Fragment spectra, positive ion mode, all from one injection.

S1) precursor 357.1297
69.034 = 0.013 / 84.081 = 0.012 / 85.029 = 0.073 [C4H5O2+] / 97.029 = 0.020 / 109.029 = 0.017 / 120.045 = 1.000 [C7H6NO+] / 127.039 = 0.020 / 129.102 = 0.117 [C6H13N2O+] / 130.050 = 0.012 / 132.044 = 0.011 / 134.060 = 0.064 [C8H8NO+] / 138.055 = 0.016 / 148.040 = 0.018 / 149.043 = 0.018 / 162.055 = 0.069 [C9H8NO2+] / 180.066 = 0.063 [C9H10NO3+] / 181.069 = 0.070 / 181.097 = 0.014 / 195.077 = 0.119 [C9H11N2O3+] / 198.055 = 0.113 [C12H8NO2+] / 216.066 = 0.021 / 222.124 = 0.013 / 228.066 = 0.018 / 240.134 = 0.031 / 244.129 = 0.014 / 246.076 = 0.011 / 258.145 = 0.013 / 273.087 = 0.020
What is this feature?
Ion C15H21N2O8+, likely [M+H]+ of C15H20N2O8; structure open. Likely class: Carboxylic acids and derivatives. CE 30.
Chance of each structure for C15H20N2O8 [M+H]+: 13% O=C(O)CNC(=O)c1ccccc1NC1OC(CO)C(O)C(O)C1O (in silico); 3% O=C(O)CNC(=O)c1ccc(NC2OC(CO)C(O)C(O)C2O)cc1 (in silico); 84% not listed

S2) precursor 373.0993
69.045 = 0.051 [C3H5N2+] / 81.045 = 0.057 [C4H5N2+] / 82.040 = 0.041 [C3H4N3+] / 85.029 = 0.031 / 85.040 = 0.018 / 95.013 = 0.118 [C5H3O2+] / 95.060 = 0.018 / 97.029 = 0.040 [C5H5O2+] / 112.051 = 0.071 [C4H6N3O+] / 126.066 = 0.097 [C5H8N3O+] / 138.066 = 0.103 [C6H8N3O+] / 140.046 = 1.000 [C5H6N3O2+] / 141.018 = 0.027 / 148.039 = 0.021 / 150.066 = 0.044 [C7H8N3O+] / 151.062 = 0.086 [C6H7N4O+] / 154.061 = 0.102 [C6H8N3O2+] / 158.056 = 0.095 [C5H8N3O3+] / 170.056 = 0.021 / 175.050 = 0.029 / 178.061 = 0.112 [C8H8N3O2+] / 179.057 = 0.102 [C7H7N4O2+] / 182.044 = 0.057 / 182.056 = 0.023 / 196.072 = 0.056 [C8H10N3O3+] / 197.067 = 0.803 [C7H9N4O3+] / 206.056 = 0.052 [C9H8N3O3+] / 218.056 = 0.047 [C10H8N3O3+]
Which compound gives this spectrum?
Ion C13H17N4O9+, likely [M+H]+ of C13H16N4O9; structure open. Likely class: Organooxygen compounds. CE 60.

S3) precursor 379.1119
143.032 = 0.009 / 203.082 = 0.154 [C11H11N2O2+] / 217.059 = 0.006 / 258.080 = 0.006 / 259.069 = 0.467 [C11H12N2NaO4+] / 275.011 = 0.018 / 277.027 = 0.006 / 319.046 = 0.007 / 343.090 = 0.009 / 361.101 = 0.005 / 379.112 = 1.000 [C15H20N2NaO8+ (precursor)]
Annotation?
Ion C15H20N2NaO8+, likely [M+Na]+ of C15H20N2O8; structure open. CE 15.

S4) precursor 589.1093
87.026 = 0.070 [C4H7S+] / 114.037 = 0.270 [C5H8NS+] / 120.011 = 0.104 [C3H6NO2S+] / 122.027 = 0.144 [C3H8NO2S+] / 134.060 = 0.132 [C8H8NO+] / 141.030 = 0.115 [C5H5N2O3+] / 148.076 = 0.134 [C9H10NO+] / 151.984 = 0.099 / 160.043 = 1.000 [C6H10NO2S+] / 161.071 = 0.082 [C9H9N2O+] / 162.055 = 0.201 [C9H8NO2+] / 177.999 = 0.070 / 187.054 = 0.249 / 189.066 = 0.104 [C10H9N2O2+] / 217.061 = 0.790 / 224.038 = 0.098 [C10H10NO3S+] / 235.071 = 0.192 [C11H11N2O4+] / 241.031 = 0.065 / 243.113 = 0.095 / 255.043 = 0.173 [C10H11N2O4S+] / 258.058 = 0.065 / 275.085 = 0.136 / 303.080 = 0.188 / 309.054 = 0.351 / 321.091 = 0.073 / 332.059 = 0.448 / 349.085 = 0.579 / 474.329 = 0.074
Best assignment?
Ion formula C22H29N4O9S3+; adduct and structure open. Another ion of the same compound would help confirm this. CE 40.

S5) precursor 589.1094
53.039 = 0.046 [C4H5+] / 58.995 = 0.059 [C2H3S+] / 70.065 = 0.084 [C4H8N+] / 72.081 = 0.085 [C4H10N+] / 74.006 = 0.099 [C2H4NS+] / 74.024 = 0.061 [C2H4NO2+] / 84.081 = 0.096 [C5H10N+] / 86.006 = 0.051 [C3H4NS+] / 87.026 = 0.386 [C4H7S+] / 95.049 = 0.073 [C6H7O+] / 106.065 = 0.058 [C7H8N+] / 107.049 = 0.564 [C7H7O+] / 114.037 = 1.000 [C5H8NS+] / 119.049 = 0.082 [C8H7O+] / 120.011 = 0.049 [C3H6NO2S+] / 122.060 = 0.044 [C7H8NO+] / 133.028 = 0.054 [C8H5O2+] / 133.052 = 0.062 / 134.060 = 0.618 [C8H8NO+] / 141.048 = 0.099 [C6H9N2S+] / 144.044 = 0.081 [C9H6NO+] / 145.028 = 0.113 [C9H5O2+] / 146.060 = 0.190 [C9H8NO+] / 160.043 = 0.077 [C6H10NO2S+] / 161.071 = 0.107 [C9H9N2O+] / 162.055 = 0.109 [C9H8NO2+] / 173.071 = 0.065 [C10H9N2O+] / 230.063 = 0.050
Best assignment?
Ion formula C22H29N4O9S3+; adduct and structure open. Another ion of the same compound would help confirm this. CE 80.

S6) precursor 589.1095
70.065 = 0.078 [C4H8N+] / 72.081 = 0.131 [C4H10N+] / 74.006 = 0.087 [C2H4NS+] / 84.081 = 0.120 [C5H10N+] / 87.026 = 0.274 [C4H7S+] / 107.049 = 0.384 [C7H7O+] / 114.037 = 1.000 [C5H8NS+] / 119.049 = 0.057 [C8H7O+] / 120.011 = 0.098 [C3H6NO2S+] / 122.027 = 0.082 [C3H8NO2S+] / 134.060 = 0.661 [C8H8NO+] / 141.048 = 0.122 [C6H9N2S+] / 145.028 = 0.108 [C9H5O2+] / 146.060 = 0.117 [C9H8NO+] / 148.076 = 0.071 [C9H10NO+] / 160.043 = 0.482 [C6H10NO2S+] / 161.071 = 0.214 [C9H9N2O+] / 162.055 = 0.203 [C9H8NO2+] / 173.071 = 0.083 [C10H9N2O+] / 178.032 = 0.055 [C9H8NOS+] / 187.054 = 0.094 / 187.108 = 0.075 [C8H15N2O3+] / 189.066 = 0.124 [C10H9N2O2+] / 201.066 = 0.068 / 217.061 = 0.242 / 230.063 = 0.077 / 243.113 = 0.069 / 258.058 = 0.114
Identity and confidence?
Ion formula C22H29N4O9S3+; adduct and structure open. Another ion of the same compound would help confirm this. CE 60.

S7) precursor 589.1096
72.081 = 0.154 [C4H10N+] / 84.081 = 0.112 [C5H10N+] / 87.026 = 0.214 [C4H7S+] / 107.049 = 0.277 [C7H7O+] / 114.037 = 0.842 [C5H8NS+] / 120.011 = 0.136 [C3H6NO2S+] / 122.027 = 0.154 [C3H8NO2S+] / 130.086 = 0.103 [C6H12NO2+] / 134.060 = 0.507 [C8H8NO+] / 141.030 = 0.123 [C5H5N2O3+] / 148.076 = 0.128 [C9H10NO+] / 151.984 = 0.111 / 160.043 = 1.000 [C6H10NO2S+] / 161.071 = 0.275 [C9H9N2O+] / 162.055 = 0.286 [C9H8NO2+] / 187.054 = 0.231 / 187.108 = 0.111 [C8H15N2O3+] / 189.066 = 0.208 [C10H9N2O2+] / 217.061 = 0.698 / 224.038 = 0.121 [C10H10NO3S+] / 235.071 = 0.166 [C11H11N2O4+] / 243.113 = 0.142 / 255.044 = 0.114 / 258.059 = 0.151 / 286.054 = 0.111 [C15H12NO3S+] / 303.081 = 0.121 / 332.059 = 0.245 / 349.086 = 0.180
What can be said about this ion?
Ion formula C22H29N4O9S3+; adduct and structure open. Another ion of the same compound would help confirm this. CE 50.

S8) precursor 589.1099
160.043 = 0.115 [C6H10NO2S+] / 195.025 = 0.028 / 225.087 = 0.024 / 241.031 = 0.088 / 279.010 = 0.012 / 309.054 = 0.053 / 332.059 = 0.173 / 349.085 = 0.572 / 402.079 = 0.157 [C15H20N3O6S2+] / 412.063 = 0.011 / 430.074 = 1.000 [C16H20N3O7S2+] / 440.058 = 0.035 / 451.078 = 0.023 / 457.084 = 0.021 / 468.089 = 0.029 / 470.105 = 0.012 / 543.104 = 0.011 / 571.099 = 0.062 [C22H27N4O8S3+ (H2O lost)] / 572.083 = 0.011 / 589.109 = 0.792 [C22H29N4O9S3+ (precursor)]
What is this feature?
Ion formula C22H29N4O9S3+; adduct and structure open. Another ion of the same compound would help confirm this. CE 15.

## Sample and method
Study organism: Homo sapiens
Title: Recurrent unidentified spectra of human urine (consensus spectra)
